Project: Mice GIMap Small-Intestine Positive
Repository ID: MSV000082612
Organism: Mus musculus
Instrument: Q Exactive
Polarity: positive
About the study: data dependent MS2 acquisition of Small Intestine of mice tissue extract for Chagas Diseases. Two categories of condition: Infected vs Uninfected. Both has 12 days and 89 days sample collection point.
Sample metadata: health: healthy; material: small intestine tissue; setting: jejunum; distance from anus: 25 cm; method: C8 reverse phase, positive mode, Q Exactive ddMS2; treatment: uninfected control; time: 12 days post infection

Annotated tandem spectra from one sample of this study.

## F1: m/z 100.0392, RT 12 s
strong (>30%): 72.044 [C3H6NO+ loss of CO] 100.039 [C4H6NO2+ (precursor)]
medium (5-30%): 55.018 [C3H3O+ loss of CH3NO] 55.055 56.050 [C3H6N+ loss of CO2] 82.029 [C4H4NO+ loss of H2O]
weak (<5%): 54.034 72.081 82.065 83.013
Ion formula C4H6NO2+; adduct and structure open. (p = 1.00)

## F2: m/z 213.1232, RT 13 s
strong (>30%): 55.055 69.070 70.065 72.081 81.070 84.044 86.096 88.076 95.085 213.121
No annotation.

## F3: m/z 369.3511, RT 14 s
strong (>30%): 81.070 [C6H9+] 95.085 [C7H11+] 109.101 [C8H13+] 135.117 [C10H15+] 147.117 [C11H15+] 161.132 [C12H17+] 369.351 [C27H45+ (precursor)]
medium (5-30%): 67.054 [C5H7+] 105.070 [C8H9+] 119.086 [C9H11+]
Ion formula C27H45+; adduct and structure open. Likely class: Steroids and steroid derivatives. (p = 1.00)

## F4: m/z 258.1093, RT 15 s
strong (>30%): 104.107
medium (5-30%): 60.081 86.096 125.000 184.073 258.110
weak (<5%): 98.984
Unassigned.

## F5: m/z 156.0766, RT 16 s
strong (>30%): 110.071 [C5H8N3+ histidine immonium]
medium (5-30%): 83.060 [C4H7N2+ loss of C2H3NO2] 93.045 [C5H5N2+ loss of CH5NO2] 95.060 [C5H7N2+ loss of CH3NO2] 156.077 [C6H10N3O2+ (precursor)]
weak (<5%): 74.096
Neutral formula C6H9N3O2 ([M+H]+); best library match histidine, SMILES NC(Cc1c[nH]cn1)C(=O)O. Belongs to Carboxylic acids and derivatives.

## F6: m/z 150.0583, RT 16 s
strong (>30%): 56.050 [C3H6N+ loss of C2H6O2S] 61.011 [C2H5S+ loss of C3H7NO2] 104.053 [C4H10NS+ loss of CH2O2] 133.032 [C5H9O2S+ loss of NH3]
medium (5-30%): 62.982 74.060 [C3H8NO+ loss of C2H4OS] 87.026 [C4H7S+ loss of CH5NO2] 102.055 [C4H8NO2+ loss of CH4S] 120.003 150.058 [C5H12NO2S+ (precursor)]
[M+H]+ of Methionine (C5H11NO2S); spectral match. CSCCC(N)C(=O)O A positional isomer or stereoisomer could give the same spectrum. (Carboxylic acids and derivatives)

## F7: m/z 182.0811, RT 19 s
strong (>30%): 119.049 [C8H7O+ loss of CH5NO2] 123.044 [C7H7O2+ loss of C2H5NO] 136.076 [C8H10NO+ loss of CH2O2] 165.054 [C9H9O3+ loss of NH3]
medium (5-30%): 91.054 [C7H7+ loss of C2H5NO3] 95.049 [C6H7O+ loss of C3H5NO2] 147.044 [C9H7O2+ loss of H2O + NH3]
weak (<5%): 182.081 [C9H12NO3+ (precursor)]
[M+H]+, C9H11NO3, NC(Cc1ccc(O)cc1)C(=O)O, Tyrosine [level 2]

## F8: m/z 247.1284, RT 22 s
strong (>30%): 72.081 [C4H10N+] 86.096
medium (5-30%): 55.054 [C4H7+] 70.065 84.044 [C4H6NO+] 98.984 118.086 148.060 [C5H10NO4+ loss of C5H9NO] 229.032 247.127 [C10H19N2O5+ (precursor)]
C10H18N2O5, [M+H]+: Val-Glu or an isomer (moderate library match). CC(C)C(N)C(=O)NC(CCC(=O)O)C(=O)O. Compound class: Carboxylic acids and derivatives.

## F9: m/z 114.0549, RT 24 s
strong (>30%): 68.050 [C4H6N+ loss of CH2O2]
medium (5-30%): 86.071 114.055 [C5H8NO2+ (precursor)]
weak (<5%): 71.032 72.044 72.081 86.060 97.011
Ion formula C5H8NO2+; adduct and structure open. Likely class: Carboxylic acids and derivatives. (p = 1.00).
Possible structures (probability): 1-Pyrroline-5-carboxylic acid, O=C(O)C1CCC=N1 as [M+H]+, p=0.35 | 4-hydroxyproline, O=C(O)C1CC(O)CN1 as [M+H-H2O]+, p=0.05 | Propargylglycine, C#CCC(N)C(=O)O as [M+H]+, p=0.04 | Acetic acid, 2-(prop-2-ynylamino)-, C#CCNCC(=O)O as [M+H]+, p=0.03 | none of these, p=0.53

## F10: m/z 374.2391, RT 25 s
strong (>30%): 84.081 [C5H10N+] 86.096 [C5H12N+] 129.102 [C6H13N2O+] 143.118 [C7H15N2O+] 204.134 [C8H18N3O3+] 374.240 [C16H32N5O5+ (precursor)]
medium (5-30%): 70.065 [C4H8N+] 126.091 [C7H12NO+] 130.086 [C6H12NO2+] 147.113 [C6H15N2O2+]
C16H32N5O5+; most likely C16H31N5O5 as [M+H]+. No structure assigned. Likely class: Polypeptides. (p = 1.00).
Possible structures for C16H31N5O5 [M+H]+ (probability): CC(C)CC(NC(=O)CN)C(=O)NCC(=O)NC(CCCCN)C(=O)O (in silico), p=0.19 | none of these, p=0.81

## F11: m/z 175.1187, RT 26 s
strong (>30%): 60.056 70.065 [C4H8N+] 116.070 [C5H10NO2+ loss of CH5N3] 175.119 [C6H15N4O2+ (precursor)]
medium (5-30%): 72.081 [C4H10N+] 130.097 [C5H12N3O+ loss of CH3NO] 158.092 [C6H12N3O2+ loss of NH3]
weak (<5%): 84.081 112.087 [C5H10N3+ loss of CH5NO2] 157.108
Arginine, C6H14N4O2, [M+H]+, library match (level 2). SMILES C(=O)(O)C(N)CCCNC(=N)N. (Organic acids and derivatives > Carboxylic acids and derivatives)

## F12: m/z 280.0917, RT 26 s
strong (>30%): 104.107 [C5H14NO+ choline] 221.018 [C5H11NaO6P+ loss of C3H9N] 280.092 [C8H20NNaO6P+ (precursor)]
medium (5-30%): 86.096 [C5H12N+]
weak (<5%): 60.081 [C3H10N+ protonated trimethylamine] 71.073
[M+Na]+ of Glycero-3-phosphocholine (C8H20NO6P); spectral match. C[N+](C)(C)CCOP(=O)([O-])OCC(O)CO. (Lipids and lipid-like molecules / Glycerophospholipids)

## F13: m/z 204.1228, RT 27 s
strong (>30%): 85.028 [C4H5O2+]
medium (5-30%): 60.081 [C3H10N+] 84.044 [C4H6NO+] 84.081 [C5H10N+] 129.102 138.055 [C7H8NO2+ loss of C2H10O2] 145.049 [C6H9O4+ loss of C3H9N] 147.044 158.117 [C8H16NO2+ loss of CH2O2] 204.123 [C9H18NO4+ (precursor)]
Ion formula C9H18NO4+; adduct and structure open. (p = 1.00)

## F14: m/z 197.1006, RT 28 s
strong (>30%): 137.069 [C5H10N2NaO+ loss of CH4N2O] 138.052 [C5H9NNaO2+ loss of CH5N3] 179.090 [C6H12N4NaO+ loss of H2O] 180.074 [C6H11N3NaO2+ loss of NH3]
medium (5-30%): 70.065 72.081 84.044 84.081 162.064 197.102 [C6H14N4NaO2+ (precursor)]
Tentative: Arginine (C6H14N4O2, [M+Na]+), N=C(N)NCCCC(N)C(=O)O, or a close isomer. Belongs to Organic acids and derivatives / Carboxylic acids and derivatives.

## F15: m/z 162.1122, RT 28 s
strong (>30%): 84.044 [C4H6NO+ loss of C3H10O2] 116.070 [C5H10NO2+ loss of C2H6O] 162.112 [C7H16NO3+ (precursor)]
medium (5-30%): 56.050 [C3H6N+] 60.081 [C3H10N+] 85.028 [C4H5O2+ loss of C3H11NO] 102.091 [C5H12NO+ loss of C2H4O2] 103.039 [C4H7O3+ loss of C3H9N] 130.050 145.049
Ion formula C7H16NO3+; adduct and structure open. Likely class: Organonitrogen compounds. (p = 1.00)

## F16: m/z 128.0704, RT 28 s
strong (>30%): 82.065 [C5H8N+ loss of CH2O2] 128.070 [C6H10NO2+ (precursor)]
medium (5-30%): 55.055 [C4H7+ loss of C2H3NO2] 100.076 [C5H10NO+ loss of CO]
weak (<5%): 57.045 70.065 86.060
Ion formula C6H10NO2+; adduct and structure open. (p = 1.00)

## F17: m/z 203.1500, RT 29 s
strong (>30%): 70.065 [C4H8N+] 86.096 [C5H12N+] 203.151 [C8H19N4O2+ (precursor)]
medium (5-30%): 69.070 [C5H9+] 71.060 [C3H7N2+] 72.081 [C4H10N+] 88.087 [C3H10N3+] 116.070 [C5H10NO2+ loss of C3H9N3] 132.102 [C6H14NO2+ loss of C2H5N3] 158.129 [C7H16N3O+ loss of CH3NO]
C8H19N4O2+; most likely C8H18N4O2 as [M+H]+. No structure assigned. Likely class: Carboxylic acids and derivatives. (p = 0.96).
Possible structures for C8H18N4O2 [M+H]+ (probability): Symmetric dimethylarginine, CN=C(NC)NCCCC(N)C(=O)O, p=0.21 | none of these, p=0.79

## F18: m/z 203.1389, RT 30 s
strong (>30%): 70.065 [C4H8N+] 86.096 [C5H12N+]
medium (5-30%): 69.070 [C5H9+] 71.060 [C3H7N2+] 72.081 [C4H10N+] 84.081 [C5H10N+] 88.087 116.071 [C5H10NO2+ loss of C4H9NO] 132.102 [C6H14NO2+ loss of C3H5NO] 158.129
C9H19N2O3+; most likely C9H18N2O3 as [M+H]+. No structure assigned. (p = 0.95).
Possible structures for C9H18N2O3 [M+H]+ (probability): Ala-Ile, CCC(C)C(NC(=O)C(C)N)C(=O)O, p=0.13 | Ala-Leu, CC(C)CC(NC(=O)C(C)N)C(=O)O, p=0.04 | none of these, p=0.83

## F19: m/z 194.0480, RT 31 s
strong (>30%): 72.081 [C4H10N+] 100.021 [C4H6NS+ loss of C2H6O4] 112.021 [C5H6NS+ loss of CH6O4] 130.032 [C5H8NOS+ loss of CH2O2 + H2O] 146.027 [C5H8NO2S+ loss of CH4O2] 158.027 [C6H8NO2S+ loss of 2 H2O]
medium (5-30%): 70.065 [C4H8N+] 86.096 [C5H12N+] 158.081 176.092
C6H12NO4S+; most likely C6H11NO4S as [M+H]+. No structure assigned. Likely class: Carboxylic acids and derivatives. (p = 0.93).
Possible structures for C6H11NO4S [M+H]+ (probability): 2-(1,2-dihydroxyethyl)-1,3-thiazolidine-4-carboxylic acid, O=C(O)C1CSC(C(O)CO)N1, p=0.16 | none of these, p=0.84

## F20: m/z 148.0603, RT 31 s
strong (>30%): 84.044 [C4H6NO+ loss of CH2O2 + H2O]
medium (5-30%): 84.081 85.084 102.055 [C4H8NO2+ loss of CH2O2] 130.050 [C5H8NO3+ loss of H2O]
weak (<5%): 56.050 [C3H6N+ loss of C2H4O4] 58.995 85.011 131.090 148.060 [C5H10NO4+ (precursor)]
Putatively glutamic acid (C5H9NO4, [M+H]+): C(=O)(O)CCC(N)C(=O)O. Compound class: Carboxylic acids and derivatives.

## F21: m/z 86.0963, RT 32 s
strong (>30%): 69.070 [C5H9+ loss of NH3] 86.096 [C5H12N+ (precursor)]
medium (5-30%): 53.002 57.058 58.065 [C3H8N+ loss of C2H4]
weak (<5%): 56.050 [C3H6N+ loss of C2H6] 69.033
Ion formula C5H12N+; adduct and structure open. (p = 1.00)

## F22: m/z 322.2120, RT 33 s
strong (>30%): 72.081 [C4H10N+] 145.028 [C9H5O2+] 177.054 [C10H9O3+] 234.112 [C13H16NO3+ loss of C4H12N2] 305.186 [C17H25N2O3+ loss of NH3] 322.213 [C17H28N3O3+ (precursor)]
medium (5-30%): 70.065 [C4H8N+] 112.050 [C4H6N3O+] 117.033 [C8H5O+] 251.138 [C13H19N2O3+ loss of C4H9N]
C17H28N3O3+; most likely C17H27N3O3 as [M+H]+. No structure assigned. (p = 0.97).
Possible structures for C17H27N3O3 [M+H]+ (probability): COc1cc(C=CC(=O)NCCCNCCCCN)ccc1O (in silico), p=0.18 | COc1cc(C=CC(=O)NCCCCNCCCN)ccc1O, p=0.16 | none of these, p=0.66

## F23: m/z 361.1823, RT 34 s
strong (>30%): 70.065 [C4H8N+] 361.181 [C13H25N6O6+ (precursor)]
medium (5-30%): 60.045 [C2H6NO+] 72.081 [C4H10N+] 84.081 [C5H10N+] 86.096 [C5H12N+] 100.050 [C3H6N3O+] 116.070 [C5H10NO2+] 158.092 [C6H12N3O2+] 175.119 [C6H15N4O2+]
C13H25N6O6+; most likely C13H24N6O6 as [M+H]+. No structure assigned. Likely class: Polypeptides. (p = 0.99)

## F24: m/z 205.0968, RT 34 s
strong (>30%): 118.065 [C8H8N+ loss of C3H5NO2] 146.060 [C9H8NO+ loss of C2H5NO] 188.070 [C11H10NO2+ loss of NH3]
medium (5-30%): 60.045 60.081 72.081 132.081 [C9H10N+ loss of C2H3NO2] 144.081 [C10H10N+ loss of CH3NO2] 159.092 [C10H11N2+ loss of CH2O2] 170.060 [C11H8NO+ loss of H2O + NH3]
[M+H]+ of C11H12N2O2. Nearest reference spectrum Tryptophan, NC(Cc1c[nH]c2ccccc12)C(=O)O; the fit is partial, so an isomer is as likely.

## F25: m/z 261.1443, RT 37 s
strong (>30%): 84.044 [C4H6NO+] 84.081 [C5H10N+] 86.096 [C5H12N+] 243.133 [C11H19N2O4+ loss of H2O]
medium (5-30%): 72.081 [C4H10N+] 102.055 [C4H8NO2+] 129.102 [C6H13N2O+] 132.102 148.060 [C5H10NO4+] 197.128
Level 3: C11H20N2O5 | [M+H]+ | Leu-Glu or isomer | CC(C)CC(N)C(=O)NC(CCC(=O)O)C(=O)O. Compound class: Organic acids and derivatives > Carboxylic acids and derivatives.

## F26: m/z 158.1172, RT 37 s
strong (>30%): 70.065 [C4H8N+ loss of C4H8O2] 112.076 [C6H10NO+ loss of C2H6O] 112.112 [C7H14N+ loss of CH2O2] 158.117 [C8H16NO2+ (precursor)]
medium (5-30%): 56.050 [C3H6N+] 69.070 [C5H9+ loss of C3H7NO2] 84.081 [C5H10N+ loss of C3H6O2] 86.096 [C5H12N+ loss of C3H4O2] 102.055 [C4H8NO2+ loss of C4H8] 112.087
Ion formula C8H16NO2+; adduct and structure open. (p = 0.96)

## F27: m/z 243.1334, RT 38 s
strong (>30%): 84.044 [C4H6NO+] 86.096 [C5H12N+] 110.071 132.102 [C6H14NO2+] 197.128 [C10H17N2O2+ loss of CH2O2]
medium (5-30%): 70.065 [C4H8N+] 84.081 [C5H10N+] 156.077 225.100 [C11H15NO4+•] 243.136 [C11H19N2O4+ (precursor)]
Ion formula C11H19N2O4+; adduct and structure open. Likely class: Carboxylic acids and derivatives. (p = 1.00) May be an in-source fragment of F25.

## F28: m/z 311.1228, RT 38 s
strong (>30%): 84.044 [C4H6NO+] 123.044 [C7H7O2+] 136.076 [C8H10NO+ tyrosine immonium] 165.055 [C9H9O3+] 182.081 [C9H12NO3+]
medium (5-30%): 70.065 91.054 [C7H7+ benzyl/tropylium] 119.049 [C8H7O+] 147.044 [C9H7O2+] 311.124 [C14H19N2O6+ (precursor)]
[M+H]+, C14H18N2O6, C(c1ccc(O)cc1)C(NC(=O)CCC(N)C(=O)O)C(=O)O, Glutamyltyrosine [level 2]. Compound class: Carboxylic acids and derivatives.

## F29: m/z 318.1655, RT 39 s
strong (>30%): 72.081 [C4H10N+] 86.096 [C5H12N+] 137.046
medium (5-30%): 70.065 [C4H8N+] 84.044 [C4H6NO+] 102.055 [C4H8NO2+] 136.076 [C8H10NO+] 182.081 [C9H12NO3+] 189.123 [C8H17N2O3+] 229.118 [C10H17N2O4+ loss of C3H7NO2]
C13H24N3O6+; most likely C13H23N3O6 as [M+H]+. No structure assigned. (p = 0.99)

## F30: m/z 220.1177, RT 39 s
strong (>30%): 90.055 [C3H8NO2+] 202.107 [C9H16NO4+ loss of H2O] 220.118 [C9H18NO5+ (precursor)]
medium (5-30%): 70.029 [C3H4NO+] 72.044 [C3H6NO+] 85.065 [C5H9O+] 98.024 [C4H4NO2+] 116.034 [C4H6NO3+] 124.076 [C7H10NO+ loss of C2H8O4] 184.097 [C9H14NO3+ loss of 2 H2O]
C9H17NO5, seen as [M+H]+. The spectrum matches pantothenic acid, CC(C)(CO)C(O)C(=O)NCCC(=O)O (MSI level 2).

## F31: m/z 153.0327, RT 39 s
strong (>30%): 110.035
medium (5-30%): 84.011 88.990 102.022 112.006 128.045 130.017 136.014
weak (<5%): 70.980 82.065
No confident match or formula.

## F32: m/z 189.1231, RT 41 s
strong (>30%): 86.096 [C5H12N+] 132.102 [C6H14NO2+ loss of C2H3NO] 143.118 [C7H15N2O+ loss of CH2O2]
medium (5-30%): 72.081 [C4H10N+] 119.068 147.063
weak (<5%): 84.081 [C5H10N+] 145.084 146.060 189.123 [C8H17N2O3+ (precursor)]
Ion formula C8H17N2O3+; adduct and structure open. (p = 1.00) Co-elutes with F29, which gives this ion as a fragment: possibly formed in the source.

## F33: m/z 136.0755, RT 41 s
strong (>30%): 91.054 [C7H7+ loss of CH3NO] 119.049 [C8H7O+ loss of NH3] 136.076 [C8H10NO+ (precursor)]
medium (5-30%): 118.065 [C8H8N+ loss of H2O] 119.036
weak (<5%): 94.040 107.049
Ion formula C8H10NO+; adduct and structure open. Possibly formed in the source. (p = 1.00)

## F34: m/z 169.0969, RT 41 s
strong (>30%): 70.065 [C4H8N+ loss of C4H5NO2] 121.084 152.070 [C8H10NO2+ loss of NH3] 169.097 [C8H13N2O2+ (precursor)]
medium (5-30%): 98.060 [C5H8NO+ loss of C3H5NO] 123.091 [C7H11N2+ loss of CH2O2] 128.019 134.060 [C8H8NO+ loss of H2O + NH3] 141.102 [C7H13N2O+ loss of CO] 151.086 [C8H11N2O+ loss of H2O]
Ion formula C8H13N2O2+; adduct and structure open. (p = 0.99).
Possible structures for C8H12N2O2 [M+H]+ (probability): Cyclo(-Ala-Pro), CC1N=C(O)C2CCCN2C1=O, p=0.48 | none of these, p=0.52

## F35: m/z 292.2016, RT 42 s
strong (>30%): 72.081 [C4H10N+] 147.044 [C9H7O2+] 204.102 [C12H14NO2+ loss of C4H12N2] 275.175 [C16H23N2O2+ loss of NH3] 292.201 [C16H26N3O2+ (precursor)]
medium (5-30%): 70.065 [C4H8N+] 84.081 [C5H10N+] 86.096 [C5H12N+] 119.049 [C8H7O+] 221.128 [C12H17N2O2+ loss of C4H9N]
Ion formula C16H26N3O2+; adduct and structure open. (p = 1.00)

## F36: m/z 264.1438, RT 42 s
strong (>30%): 70.065 [C4H8N+] 86.096 [C5H12N+] 200.128 [C10H18NO3+ loss of CH2O2 + H2O] 228.123 [C11H18NO4+ loss of 2 H2O] 246.133 [C11H20NO5+ loss of H2O]
medium (5-30%): 84.081 [C5H10N+] 87.031 110.071 182.117 [C10H16NO2+ loss of CH6O4] 218.138 [C10H20NO4+ loss of CH2O2]
C11H22NO6+; most likely C11H21NO6 as [M+H]+. No structure assigned. Likely class: Carboxylic acids and derivatives. (p = 0.99).
Possible structures for C11H21NO6 [M+H]+ (probability): CC(C)CC(NCC(=O)C(O)C(O)CO)C(=O)O, p=0.42 | CC(C)CC(NCC1(O)OCC(O)C1O)C(=O)O (in silico), p=0.06 | CCC(C)C(NCC(=O)C(O)C(O)CO)C(=O)O, p=0.04 | none of these, p=0.48

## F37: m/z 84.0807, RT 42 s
strong (>30%): 56.050 [C3H6N+ loss of C2H4] 84.081 [C5H10N+ (precursor)]
weak (<5%): 55.054 [C4H7+ loss of CH3N] 67.054 [C5H7+ loss of NH3]
Ion formula C5H10N+; adduct and structure open. (p = 1.00)

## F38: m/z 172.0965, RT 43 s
strong (>30%): 60.045 [C2H6NO+] 72.081 [C4H10N+] 84.081 [C5H10N+ loss of C3H4O3] 86.006 86.096 [C5H12N+ loss of C3H2O3] 128.107 [C7H14NO+ loss of CO2] 146.060 159.068
medium (5-30%): 128.016 128.070 [C6H10NO2+ loss of C2H4O]
Ion formula C8H14NO3+; adduct and structure open. (p = 0.98)
